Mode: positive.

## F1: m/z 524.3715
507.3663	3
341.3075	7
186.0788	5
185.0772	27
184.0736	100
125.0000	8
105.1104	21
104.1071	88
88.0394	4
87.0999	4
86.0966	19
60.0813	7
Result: Assigned ions: 184.0736 C5H15NO4P+, 104.1071 C5H14NO+, 86.0966 C5H12N+. Fragments are those of a lysophosphatidylcholine. Mass fits LPC 18:0, C26H54NO7P, as [M+H]+. The spectrum gives chain length, not branching or attachment site. It comes off at 7.1 min.

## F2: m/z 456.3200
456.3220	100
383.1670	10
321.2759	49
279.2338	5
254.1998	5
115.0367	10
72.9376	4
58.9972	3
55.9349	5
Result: Unknown. It comes off at 7.1 min.

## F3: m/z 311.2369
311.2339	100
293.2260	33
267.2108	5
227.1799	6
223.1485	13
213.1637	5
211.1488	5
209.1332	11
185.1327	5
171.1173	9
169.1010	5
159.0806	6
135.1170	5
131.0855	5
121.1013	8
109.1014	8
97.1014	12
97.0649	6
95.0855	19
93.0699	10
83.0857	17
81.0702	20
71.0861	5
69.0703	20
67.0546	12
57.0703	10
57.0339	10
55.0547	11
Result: No confident match or formula. It comes off at 7.1 min.

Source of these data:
Species: Mus musculus
Acquired on: Q Exactive
Preparation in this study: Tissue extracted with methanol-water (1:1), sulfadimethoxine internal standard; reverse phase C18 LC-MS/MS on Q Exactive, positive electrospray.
Material: jejunum
Extract: methanol-water (1:1)
Method: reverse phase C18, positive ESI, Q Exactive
Data set: ABX 3D Mouse Plates 1-16
Accession: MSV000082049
